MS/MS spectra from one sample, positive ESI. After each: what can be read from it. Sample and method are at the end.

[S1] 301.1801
81.070 34 C6H9+
93.070 23 C7H9+
95.085 29 C7H11+
105.070 18 C8H9+
107.085 29 C8H11+
109.065 18 C7H9O+
109.101 25 C8H13+
119.086 25 C9H11+
121.101 25 C9H13+
133.101 22 C10H13+
135.080 17 C9H11O+
145.101 19 C11H13+
147.080 20 C10H11O+
149.060 26 C9H9O2+
149.096 19 C10H13O+
159.117 21 C12H15+
191.106 19 C12H15O2+
217.086 37 C13H13O3+ (C6H12 lost)
241.159 17 C17H21O+ (C2H4O2 lost)
269.153 24 C18H21O2+ (CH4O lost)
283.169 22 C19H23O2+ (H2O lost)
301.180 100 precursor
Assignment: Ion formula C19H25O3+; adduct and structure open. Retention 598 s.

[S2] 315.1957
81.070 24 C6H9+
93.070 18 C7H9+
95.086 21 C7H11+
105.070 19 C8H9+
107.086 26 C8H11+
109.065 18 C7H9O+
119.085 17 C9H11+
131.086 18 C10H11+
133.101 100 C10H13+
135.080 22 C9H11O+
143.086 18 C11H11+
145.065 20 C10H9O+
145.101 19 C11H13+
149.060 28 C9H9O2+
149.096 19 C10H13O+
171.080 22 C12H11O+
185.096 17 C13H13O+
187.112 20 C13H15O+
213.127 89 C15H17O+
279.174 18 C20H23O+ (2 H2O lost)
297.184 61 C20H25O2+ (H2O lost)
315.195 42 precursor
Assignment: Ion formula C20H27O3+; adduct and structure open. Retention 599 s.
Chance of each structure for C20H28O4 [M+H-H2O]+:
PGB3 (LMFA03010141), CCC=CCC(O)C=CC1=C(CC=CCCCC(=O)O)C(=O)CC1 6%
CCCCCC(O)C=C=C1C(=O)C=CC1CC=CCCCC(=O)O 5%
something else 89%

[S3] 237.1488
81.070 6 C6H9+
93.070 5 C7H9+
95.085 7 C7H11+
107.085 9 C8H11+
109.101 6 C8H13+
119.085 6 C9H11+
121.101 7 C9H13+
123.080 7 C8H11O+
127.075 12
135.080 9 C9H11O+
153.091 37 C9H13O2+ (C5H8O lost)
163.075 5 C10H11O2+ (C4H10O lost)
173.132 13 C13H17+ (CH2O2 + H2O lost)
175.148 9 C13H19+ (CH2O3 lost)
177.128 5 C12H17O+ (C2H4O2 lost)
181.086 5 C10H13O3+ (C4H8 lost)
181.122 6
191.143 10 C13H19O+ (CH2O2 lost)
205.122 5
209.153 20 C13H21O2+ (CO lost)
219.138 28 C14H19O2+ (H2O lost)
237.148 100 precursor
Assignment: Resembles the [M+H]+ spectrum of Terrecyclic Acid (C=C1C(=O)CC2C3CCC(C(=O)O)C12CC3(C)C, m/z 249.1485); the precursor differs by -C. That gives C14H20O3 ([M+H]+). The formula is firmer than the structure. Retention 599 s.

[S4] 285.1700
81.070 55 C6H9+
93.070 37 C7H9+
95.085 93 C7H11+
105.070 41 C8H9+
107.086 43 C8H11+
109.065 45 C7H9O+
109.101 58 C8H13+
111.080 39 C7H11O+
119.086 72 C9H11+
121.101 48 C9H13+
133.101 44 C10H13+
145.101 38 C11H13+
151.075 44 C9H11O2+
167.107 100 C10H15O2+
169.086 82 C9H13O3+
179.143 71 C12H19O+
183.117 37 C14H15+
211.133 69 C12H19O3+ (C3H6O2 lost)
225.127 40
225.148 50 C13H21O3+ (C2H4O2 lost)
253.142 42
267.160 45
Assignment: Ion formula C15H25O5+; adduct and structure open. Retention 599 s.

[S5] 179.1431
79.054 1
81.070 2 C6H9+ (C6H10O lost)
83.086 2 C6H11+ (C6H8O lost)
85.065 9 C5H9O+ (C7H10 lost)
91.054 2 C7H7+ (C5H12O lost)
93.070 4 C7H9+ (C5H10O lost)
95.049 10 C6H7O+ (C6H12 lost)
95.085 8 C7H11+ (C5H8O lost)
105.070 8 C8H9+ (C4H10O lost)
107.085 13 C8H11+ (C4H8O lost)
109.065 13 C7H9O+ (C5H10 lost)
109.101 32 C8H13+ (C4H6O lost)
119.085 13 C9H11+ (C3H8O lost)
121.101 40 C9H13+ (C3H6O lost)
123.080 8 C8H11O+ (C4H8 lost)
133.101 5 C10H13+ (C2H6O lost)
135.117 4 C10H15+ (C2H4O lost)
137.096 4 C9H13O+ (C3H6 lost)
137.132 5 C10H17+ (C2H2O lost)
151.112 1
161.132 34 C12H17+ (H2O lost)
179.143 100 precursor
Assignment: Ion formula C12H19O+; adduct and structure open. Retention 600 s.

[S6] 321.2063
81.070 11 C6H9+
83.086 8 C6H11+
93.070 9 C7H9+
95.086 12 C7H11+
97.028 19 C5H5O2+
107.086 13 C8H11+
109.065 9 C7H9O+
109.101 10 C8H13+
119.086 9 C9H11+
121.101 10 C9H13+
133.101 9 C10H13+
135.080 8 C9H11O+
135.117 7 C10H15+
145.101 7 C11H13+
159.117 8 C12H15+
163.112 9 C11H15O+
173.132 7 C13H17+
191.143 32 C13H19O+
219.138 75 C14H19O2+
289.180 19 C18H25O3+ (CH4O lost)
303.195 15 C19H27O3+ (H2O lost)
321.206 100 precursor
Assignment: Ion C19H29O4+, likely [M+H]+ of C19H28O4; structure open. Retention 600 s.

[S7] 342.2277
107.085 8 C8H11+
149.096 38 C10H13O+
161.132 5 C12H17+
165.091 9 C10H13O2+
187.148 6 C14H19+
189.127 5
191.106 22
199.148 6 C15H19+
201.163 19 C15H21+
215.143 9 C15H19O+
219.102 11
223.133 6 C13H19O3+
229.159 53 C16H21O+
231.174 7 C16H23O+
233.117 7
247.169 36 C16H23O2+ (C2H9NO3 lost)
257.153 25 C17H21O2+ (CH11NO3 lost)
275.164 96 C17H23O3+ (CH9NO2 lost)
279.195 100 C17H27O3+ (CH5NO2 lost)
293.175 59 C17H25O4+ (CH7NO lost)
311.185 27 C17H27O5+ (CH5N lost)
325.201 48 C18H29O5+ (NH3 lost)
Assignment: Ion C18H32NO5+, likely [M+NH4]+ of C18H28O5; structure open. Retention 601 s.

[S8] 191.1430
85.065 9 C5H9O+
91.054 5 C7H7+
93.070 6 C7H9+ (C6H10O lost)
95.085 9 C7H11+ (C6H8O lost)
97.065 8 C6H9O+ (C7H10 lost)
105.070 12 C8H9+ (C5H10O lost)
107.085 13 C8H11+ (C5H8O lost)
109.065 12 C7H9O+ (C6H10 lost)
109.101 14 C8H13+ (C5H6O lost)
119.085 7 C9H11+ (C4H8O lost)
121.065 5 C8H9O+ (C5H10 lost)
121.101 74 C9H13+ (C4H6O lost)
123.080 64 C8H11O+ (C5H8 lost)
131.085 28 C10H11+ (C3H8O lost)
133.101 21 C10H13+ (C3H6O lost)
135.080 39 C9H11O+ (C4H8 lost)
145.101 8 C11H13+ (C2H6O lost)
147.117 9 C11H15+ (C2H4O lost)
149.096 12 C10H13O+ (C3H6 lost)
149.132 8 C11H17+ (C2H2O lost)
173.132 40 C13H17+ (H2O lost)
191.143 100 precursor
Assignment: Ion formula C13H19O+; adduct and structure open. Retention 602 s.

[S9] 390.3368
79.054 5 C6H7+
81.070 34 C6H9+
83.086 4 C6H11+
93.070 11 C7H9+
95.085 32 C7H11+
97.101 4 C7H13+
101.060 40 C5H9O2+
107.085 16 C8H11+
109.101 26 C8H13+
111.117 3 C8H15+
118.086 47 C5H12NO2+
121.101 16 C9H13+
123.117 13 C9H15+
130.086 6 C6H12NO2+
135.117 17 C10H15+
137.132 4 C10H17+
149.132 19 C11H17+
163.148 3 C12H19+
184.133 5 C10H18NO2+
186.149 55 C10H20NO2+
205.195 4 C15H25+
390.337 100 precursor
Assignment: Ion C25H44NO2+, likely [M+H]+ of C25H43NO2; structure open. Retention 603 s.

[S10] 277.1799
81.070 11 C6H9+
89.060 23
95.085 7 C7H11+
107.086 6 C8H11+
109.065 6 C7H9O+
111.044 7 C6H7O2+
119.085 6 C9H11+
121.101 6 C9H13+
133.101 7 C10H13+
135.117 6 C10H15+
137.060 55 C8H9O2+
147.044 67 C9H7O2+
151.096 8
157.101 6 C12H13+
161.096 7 C11H13O+
165.055 100 C9H9O3+
203.106 23 C13H15O2+ (C4H10O lost)
221.117 52 C13H17O3+ (C4H8 lost)
231.174 7 C16H23O+ (CH2O2 lost)
245.154 8 C16H21O2+ (CH4O lost)
259.170 9 C17H23O2+ (H2O lost)
277.180 18 precursor
Assignment: Ion formula C17H25O3+; adduct and structure open. Retention 603 s.

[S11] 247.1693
107.085 6 C8H11+
109.065 6 C7H9O+
119.085 10 C9H11+
123.080 7 C8H11O+
131.085 6 C10H11+
137.096 11 C9H13O+
145.101 12 C11H13+
149.096 21 C10H13O+ (C6H10O lost)
151.112 14 C10H15O+ (C6H8O lost)
159.080 11 C11H11O+ (C5H12O lost)
173.096 23 C12H13O+ (C4H10O lost)
173.132 12 C13H17+ (C3H6O2 lost)
177.091 8 C11H13O2+ (C5H10 lost)
187.112 6 C13H15O+ (C3H8O lost)
187.148 10 C14H19+ (C2H4O2 lost)
189.127 10 C13H17O+ (C3H6O lost)
191.107 6 C12H15O2+ (C4H8 lost)
197.132 7 C15H17+ (CH6O2 lost)
205.122 9 C13H17O2+ (C3H6 lost)
215.143 33 C15H19O+ (CH4O lost)
229.158 8 C16H21O+ (H2O lost)
247.169 100 precursor
Assignment: Ion formula C16H23O2+; adduct and structure open. Possibly an in-source product of S7. Retention 604 s.

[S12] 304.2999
91.054 39 C7H7+
95.086 1
147.117 3 C11H15+
187.148 3
212.237 24 C14H30N+ (C7H8 lost)
304.300 100 precursor
Assignment: [M]+ of C21H38N: Benzododecinium, CCCCCCCCCCCC[N+](C)(C)Cc1ccccc1, or an isomer much like it. Retention 605 s.
Chance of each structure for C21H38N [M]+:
Benzododecinium, CCCCCCCCCCCC[N+](C)(C)Cc1ccccc1 96%
something else 4%

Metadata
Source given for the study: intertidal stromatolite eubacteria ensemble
MS platform: Q Exactive
Run details: method: C18 reverse phase, positive ESI, Q Exactive; extract: methanol (100%); setting: marine water; material: pool water (dissolved organic matter); site: S9
Dataset: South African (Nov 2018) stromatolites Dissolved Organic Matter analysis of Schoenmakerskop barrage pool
